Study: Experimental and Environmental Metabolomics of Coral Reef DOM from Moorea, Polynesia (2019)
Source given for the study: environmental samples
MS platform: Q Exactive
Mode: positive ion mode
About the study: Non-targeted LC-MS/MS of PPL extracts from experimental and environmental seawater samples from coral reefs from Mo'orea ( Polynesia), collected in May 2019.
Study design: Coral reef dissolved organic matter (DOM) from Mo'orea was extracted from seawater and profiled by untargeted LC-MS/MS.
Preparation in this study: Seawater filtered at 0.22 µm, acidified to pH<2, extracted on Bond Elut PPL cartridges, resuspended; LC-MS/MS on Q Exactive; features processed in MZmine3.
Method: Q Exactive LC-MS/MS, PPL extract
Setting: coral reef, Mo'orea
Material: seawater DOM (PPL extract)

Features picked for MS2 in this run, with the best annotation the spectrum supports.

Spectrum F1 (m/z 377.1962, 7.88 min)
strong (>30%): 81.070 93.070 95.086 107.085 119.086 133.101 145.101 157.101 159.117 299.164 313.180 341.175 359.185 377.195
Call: Composition C21H29O6+; not identified further. Possibly formed in the source. Estimated probability 1.00.
Fragment ions: 81.070 C6H9+ | 93.070 C7H9+ | 95.086 C7H11+ | 107.085 C8H11+ | 119.086 C9H11+ | 133.101 C10H13+ | 145.101 C11H13+ | 157.101 C12H13+ | 159.117 C12H15+ | 299.164 C19H23O3+ (C2H6O3 lost) | 313.180 C20H25O3+ (CH2O2 + H2O lost) | 341.175 C21H25O4+ (2 H2O lost) | 359.185 C21H27O5+ (H2O lost) | 377.195 C21H29O6+ (precursor)

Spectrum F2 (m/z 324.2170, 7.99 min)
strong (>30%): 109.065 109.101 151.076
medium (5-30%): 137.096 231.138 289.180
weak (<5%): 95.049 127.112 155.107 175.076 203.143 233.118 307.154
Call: Composition C18H30NO4+; not identified further. Estimated probability 1.00.
Fragment ions: 109.065 C7H9O+ | 109.101 C8H13+ | 137.096 C9H13O+ (C9H17NO3 lost) | 151.076 C9H11O2+ (C9H19NO2 lost) | 231.138 C15H19O2+ (C3H11NO2 lost) | 289.180 C18H25O3+ (H2O + NH3 lost)

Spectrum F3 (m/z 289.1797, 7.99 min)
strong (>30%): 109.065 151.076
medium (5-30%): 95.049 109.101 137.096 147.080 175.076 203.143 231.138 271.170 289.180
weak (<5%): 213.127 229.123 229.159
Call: Composition C18H25O3+; not identified further. Estimated probability 1.00.
Fragment ions: 95.049 C6H7O+ (C12H18O2 lost) | 109.065 C7H9O+ (C11H16O2 lost) | 109.101 C8H13+ (C10H12O3 lost) | 137.096 C9H13O+ (C9H12O2 lost) | 147.080 C10H11O+ (C8H14O2 lost) | 151.076 C9H11O2+ (C9H14O lost) | 175.076 C11H11O2+ (C7H14O lost) | 203.143 C14H19O+ (C4H6O2 lost) | 213.127 C15H17O+ (C3H8O2 lost) | 229.123 C15H17O2+ (C3H8O lost) | 229.159 C16H21O+ (C2H4O2 lost) | 231.138 C15H19O2+ (C3H6O lost) | 271.170 C18H23O2+ (H2O lost) | 289.180 C18H25O3+ (precursor)

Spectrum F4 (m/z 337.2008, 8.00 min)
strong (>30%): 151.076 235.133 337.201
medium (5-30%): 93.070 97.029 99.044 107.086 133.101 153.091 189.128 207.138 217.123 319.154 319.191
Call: Composition C19H29O5+; not identified further. Estimated probability 1.00.
Fragment ions: 93.070 C7H9+ | 97.029 C5H5O2+ | 99.044 C5H7O2+ | 107.086 C8H11+ | 133.101 C10H13+ | 151.076 C9H11O2+ (C10H18O3 lost) | 153.091 C9H13O2+ (C10H16O3 lost) | 189.128 C13H17O+ (C6H12O4 lost) | 207.138 C13H19O2+ (C6H10O3 lost) | 217.123 C14H17O2+ (C5H12O3 lost) | 235.133 C14H19O3+ (C5H10O2 lost) | 319.191 C19H27O4+ (H2O lost) | 337.201 C19H29O5+ (precursor)

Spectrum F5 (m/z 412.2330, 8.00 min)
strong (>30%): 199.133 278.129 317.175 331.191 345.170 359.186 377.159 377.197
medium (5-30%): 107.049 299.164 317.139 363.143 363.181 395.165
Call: C21H34NO7+; most likely C21H30O7 as [M+NH4]+. No structure assigned. Estimated probability 0.97.
Fragment ions: 107.049 C7H7O+ | 199.133 C11H19O3+ | 299.164 C19H23O3+ (C2H11NO4 lost) | 317.139 C18H21O5+ (C3H13NO2 lost) | 317.175 C19H25O4+ (C2H9NO3 lost) | 331.191 C20H27O4+ (CH7NO3 lost) | 345.170 C20H25O5+ (CH9NO2 lost) | 359.186 C21H27O5+ (2 H2O + NH3 lost) | 363.181 C20H27O6+ (CH7NO lost) | 377.197 C21H29O6+ (H2O + NH3 lost)

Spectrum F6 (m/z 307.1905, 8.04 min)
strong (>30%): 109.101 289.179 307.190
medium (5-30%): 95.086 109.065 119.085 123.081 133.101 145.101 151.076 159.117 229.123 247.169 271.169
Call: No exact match. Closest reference: parthenolide, C=C1C(=O)OC2C1CCC(C)=CCCC1(C)OC21 ([M+H]+ 249.1485), shifted by +58.0419 (+C3H6O). (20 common, 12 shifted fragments) Formula C18H26O4, [M+H]+. Treat the relationship as a lead only.
Fragment ions: 95.086 C7H11+ | 109.065 C7H9O+ (C11H18O3 lost) | 109.101 C8H13+ (C10H14O4 lost) | 119.085 C9H11+ (C9H16O4 lost) | 123.081 C8H11O+ (C10H16O3 lost) | 133.101 C10H13+ (C8H14O4 lost) | 145.101 C11H13+ (C7H14O4 lost) | 151.076 C9H11O2+ (C9H16O2 lost) | 159.117 C12H15+ (C6H12O4 lost) | 229.123 C15H17O2+ (C3H10O2 lost) | 247.169 C16H23O2+ (C2H4O2 lost) | 271.169 C18H23O2+ (2 H2O lost) | 289.179 C18H25O3+ (H2O lost) | 307.190 C18H27O4+ (precursor)

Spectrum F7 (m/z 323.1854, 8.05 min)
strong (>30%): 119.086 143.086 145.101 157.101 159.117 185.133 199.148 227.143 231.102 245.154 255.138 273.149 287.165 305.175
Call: Composition C18H27O5+; not identified further. Estimated probability 1.00.
Fragment ions: 119.086 C9H11+ | 143.086 C11H11+ (C7H16O5 lost) | 145.101 C11H13+ (C7H14O5 lost) | 157.101 C12H13+ (C6H14O5 lost) | 159.117 C12H15+ (C6H12O5 lost) | 185.133 C14H17+ (C4H10O5 lost) | 199.148 C15H19+ (C3H8O5 lost) | 227.143 C16H19O+ (C2H8O4 lost) | 245.154 C16H21O2+ (C2H6O3 lost) | 255.138 C17H19O2+ (CH8O3 lost) | 273.149 C17H21O3+ (CH6O2 lost) | 287.165 C18H23O3+ (2 H2O lost) | 305.175 C18H25O4+ (H2O lost)

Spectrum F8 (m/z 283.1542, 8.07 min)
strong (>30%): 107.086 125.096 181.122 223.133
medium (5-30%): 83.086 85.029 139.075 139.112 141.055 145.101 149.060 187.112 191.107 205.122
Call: Composition C15H23O5+; not identified further. Estimated probability 1.00.
Fragment ions: 83.086 C6H11+ | 85.029 C4H5O2+ (C11H18O3 lost) | 107.086 C8H11+ (C7H12O5 lost) | 125.096 C8H13O+ (C7H10O4 lost) | 139.075 C8H11O2+ (C7H12O3 lost) | 139.112 C9H15O+ (C6H8O4 lost) | 141.055 C7H9O3+ (C8H14O2 lost) | 145.101 C11H13+ (C4H10O5 lost) | 149.060 C9H9O2+ (C6H14O3 lost) | 181.122 C11H17O2+ (C4H6O3 lost) | 187.112 C13H15O+ (C2H8O4 lost) | 191.107 C12H15O2+ (C3H8O3 lost) | 205.122 C13H17O2+ (C2H6O3 lost) | 223.133 C13H19O3+ (C2H4O2 lost)

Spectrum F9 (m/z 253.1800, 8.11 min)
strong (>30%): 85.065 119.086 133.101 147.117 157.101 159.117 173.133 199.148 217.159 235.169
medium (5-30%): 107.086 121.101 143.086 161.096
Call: C15H25O3+; most likely C15H24O3 as [M+H]+. No structure assigned. Estimated probability 0.84.
Fragment ions: 85.065 C5H9O+ (C10H16O2 lost) | 107.086 C8H11+ (C7H14O3 lost) | 119.086 C9H11+ (C6H14O3 lost) | 121.101 C9H13+ (C6H12O3 lost) | 133.101 C10H13+ (C5H12O3 lost) | 147.117 C11H15+ (C4H10O3 lost) | 157.101 C12H13+ (C3H12O3 lost) | 159.117 C12H15+ (C3H10O3 lost) | 173.133 C13H17+ (C2H8O3 lost) | 199.148 C15H19+ (3 H2O lost) | 217.159 C15H21O+ (2 H2O lost) | 235.169 C15H23O2+ (H2O lost)

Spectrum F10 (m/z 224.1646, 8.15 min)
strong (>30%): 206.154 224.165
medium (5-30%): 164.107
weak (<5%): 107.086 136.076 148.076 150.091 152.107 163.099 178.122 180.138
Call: C13H22NO2+; most likely C13H21NO2 as [M+H]+. No structure assigned. Estimated probability 0.86.
Fragment ions: 150.091 C9H12NO+ (C4H10O lost) | 152.107 C9H14NO+ (C4H8O lost) | 164.107 C10H14NO+ (C3H8O lost) | 178.122 C11H16NO+ (C2H6O lost) | 206.154 C13H20NO+ (H2O lost) | 224.165 C13H22NO2+ (precursor)

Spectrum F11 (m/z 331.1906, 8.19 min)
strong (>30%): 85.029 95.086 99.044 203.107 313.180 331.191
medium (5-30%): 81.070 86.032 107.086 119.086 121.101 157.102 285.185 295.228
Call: Composition C20H27O4+; not identified further. Estimated probability 0.99.
Fragment ions: 81.070 C6H9+ | 85.029 C4H5O2+ | 95.086 C7H11+ | 99.044 C5H7O2+ | 107.086 C8H11+ | 119.086 C9H11+ | 121.101 C9H13+ | 157.102 C12H13+ (C8H14O4 lost) | 203.107 C13H15O2+ (C7H12O2 lost) | 285.185 C19H25O2+ (CH2O2 lost) | 313.180 C20H25O3+ (H2O lost) | 331.191 C20H27O4+ (precursor)

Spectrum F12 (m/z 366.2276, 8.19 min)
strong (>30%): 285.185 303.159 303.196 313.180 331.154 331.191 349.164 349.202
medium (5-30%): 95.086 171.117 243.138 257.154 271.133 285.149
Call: C20H32NO5+; most likely C20H28O5 as [M+NH4]+. No structure assigned. Estimated probability 0.99.
Fragment ions: 95.086 C7H11+ | 171.117 C13H15+ (C7H17NO5 lost) | 257.154 C17H21O2+ (C3H11NO3 lost) | 271.133 C17H19O3+ (C3H13NO2 lost) | 285.149 C18H21O3+ (C2H11NO2 lost) | 285.185 C19H25O2+ (CH7NO3 lost) | 303.159 C18H23O4+ (C2H9NO lost) | 303.196 C19H27O3+ (CH5NO2 lost) | 313.180 C20H25O3+ (2 H2O + NH3 lost) | 331.191 C20H27O4+ (H2O + NH3 lost) | 349.202 C20H29O5+ (NH3 lost)
